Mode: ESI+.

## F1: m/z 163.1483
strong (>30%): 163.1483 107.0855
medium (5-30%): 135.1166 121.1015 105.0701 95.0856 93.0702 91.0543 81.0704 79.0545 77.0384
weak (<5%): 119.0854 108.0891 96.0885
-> Fragments: 121.1015 C9H13+, 107.0855 C8H11+, 95.0856 C7H11+, 93.0702 C7H9+, 91.0543 C7H7+, 79.0545 C6H7+. The ion is C12H19+. Retention 696 s.

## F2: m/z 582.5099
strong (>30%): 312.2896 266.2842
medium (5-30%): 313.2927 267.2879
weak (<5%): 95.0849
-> Fragment formulas: 312.2896 C19H38NO2+, 266.2842 C18H36N+, 95.0849 C7H11+. The ion is C35H68NO5+. Retention 710 s.

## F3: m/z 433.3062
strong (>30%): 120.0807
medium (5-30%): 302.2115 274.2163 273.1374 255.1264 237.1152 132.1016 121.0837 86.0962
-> Assigned ions: 302.2115 C19H28NO2+, 274.2163 C18H28NO+, 120.0807 C8H10N+, 86.0962 C5H12N+. Ion C25H41N2O4+, likely [M+H]+ of C25H40N2O4; structure open. Likely class: Carboxylic acids and derivatives. Retention 736 s.
Candidates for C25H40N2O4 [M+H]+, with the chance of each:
  CCCCCCCCCC(=O)NC(C(=O)NC(Cc1ccccc1)C(=O)O)C(C)CC (in silico) (11%)
  CCCCCCCCCC(=O)NC(CC(C)C)C(=O)NC(Cc1ccccc1)C(=O)O (in silico) (7%)
  CCCCCCCCCC(=O)NC(Cc1ccccc1)C(=O)NC(CC(C)C)C(=O)O (in silico) (3%)
  something else (79%)

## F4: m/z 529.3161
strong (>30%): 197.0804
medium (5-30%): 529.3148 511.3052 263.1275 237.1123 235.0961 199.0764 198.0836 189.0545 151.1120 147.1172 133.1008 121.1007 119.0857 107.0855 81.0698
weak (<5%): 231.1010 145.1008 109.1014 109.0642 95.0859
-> Fragments: 263.1275 C15H19O4+, 235.0961 C13H15O4+, 197.0804 C10H13O4+. The ion is C31H45O7+. Retention 765 s.

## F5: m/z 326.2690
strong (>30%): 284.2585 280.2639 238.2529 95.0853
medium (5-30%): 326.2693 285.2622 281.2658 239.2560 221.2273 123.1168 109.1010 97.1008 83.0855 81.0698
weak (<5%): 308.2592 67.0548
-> Fragment formulas: 284.2585 C17H34NO2+, 280.2639 C18H34NO+, 238.2529 C16H32N+, 95.0853 C7H11+. Ion C19H36NO3+, likely [M+H]+ of C19H35NO3; structure open. Likely class: Carboxylic acids and derivatives. Retention 786 s.
Candidates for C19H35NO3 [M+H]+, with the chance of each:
  CCCCCCC=CCCCCCCCC(NC(C)=O)C(=O)O (in silico) (12%)
  something else (88%)

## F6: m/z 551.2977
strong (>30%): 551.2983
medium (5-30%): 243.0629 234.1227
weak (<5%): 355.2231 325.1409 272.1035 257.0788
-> Assigned ions: 355.2231 C21H32NaO3+, 243.0629 C12H12NaO4+. The ion is C31H44NaO7+. Retention 786 s.

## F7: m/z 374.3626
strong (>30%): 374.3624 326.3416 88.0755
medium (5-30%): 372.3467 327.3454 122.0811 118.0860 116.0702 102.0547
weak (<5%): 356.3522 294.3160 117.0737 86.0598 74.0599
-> The ion is C22H48NO3+. Retention 834 s.

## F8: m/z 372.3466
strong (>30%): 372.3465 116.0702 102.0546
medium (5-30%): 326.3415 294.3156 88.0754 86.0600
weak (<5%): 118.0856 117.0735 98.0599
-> Fragment formulas: 326.3415 C21H44NO+, 116.0702 C5H10NO2+, 102.0546 C4H8NO2+. Ion C22H46NO3+, likely [M+H]+ of C22H45NO3; structure open. Retention 839 s.
Candidates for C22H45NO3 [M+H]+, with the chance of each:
  CCCCCCCCCCCCCCCCCCNC(C(=O)O)C(C)O (37%)
  CCCCCCCCCCCCCCCCCC[N+](C)([O-])CCC(=O)O (in silico) (3%)
  something else (60%)

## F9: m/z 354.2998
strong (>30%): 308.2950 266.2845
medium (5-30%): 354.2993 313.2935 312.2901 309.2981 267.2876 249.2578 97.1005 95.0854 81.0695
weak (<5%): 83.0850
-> Peaks explained: 312.2901 C19H38NO2+, 308.2950 C20H38NO+, 266.2845 C18H36N+, 95.0854 C7H11+. Ion C21H40NO3+, likely [M+H]+ of C21H39NO3; structure open. Likely class: Carboxylic acids and derivatives. Retention 873 s.
Candidates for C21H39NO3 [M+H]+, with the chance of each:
  CCCCCCCCC=CCCCCCCCC(NC(C)=O)C(=O)O (in silico) (16%)
  something else (84%)

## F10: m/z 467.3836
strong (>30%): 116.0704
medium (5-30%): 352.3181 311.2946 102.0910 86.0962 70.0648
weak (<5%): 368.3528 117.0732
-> Assigned ions: 116.0704 C5H10NO2+, 86.0962 C5H12N+. Ion C27H51N2O4+, likely [M+H]+ of C27H50N2O4; structure open. Likely class: Carboxylic acids and derivatives. Retention 928 s.

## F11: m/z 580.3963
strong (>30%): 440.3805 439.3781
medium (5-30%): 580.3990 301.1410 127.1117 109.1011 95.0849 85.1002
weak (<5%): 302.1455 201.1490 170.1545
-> Main product ions: 439.3781 C27H51O4+, 201.1490 C11H21O3+, 127.1117 C8H15O+, 109.1011 C8H13+, 95.0849 C7H11+, 85.1002 C6H13+. Lipid: PE 24:0 (C29H58NO8P, [M+H]+). Retention 934 s.

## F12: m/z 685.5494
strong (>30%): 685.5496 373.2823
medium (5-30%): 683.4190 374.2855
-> The ion is C40H74N2NaO5+. Likely class: Carboxylic acids and derivatives. Retention 1303 s.
Candidates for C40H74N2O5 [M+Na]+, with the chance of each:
  Cepaciamide A, CCCCCCCCCCCCCC(CC(=O)NC1CCCNC1=O)OC(=O)C(O)CCC1CC1CCCCCCCCCCCC (16%)
  CCCCCCCCCCCCCC(CC(=O)NC1CCCNC1=O)OC(=O)C(O)CCCCCCCCC1CC1CCCCCC (11%)
  something else (73%)

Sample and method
Species: Burkholderia
Instrument: impact
Preparation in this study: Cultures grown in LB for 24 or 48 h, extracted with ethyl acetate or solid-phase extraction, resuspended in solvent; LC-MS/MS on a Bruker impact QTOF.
Medium: LB
Extract: ethyl acetate
Time: 48 h
Project: Burkholderia trimethoprim LB
Keywords: Burkholderia, Trimethoprim
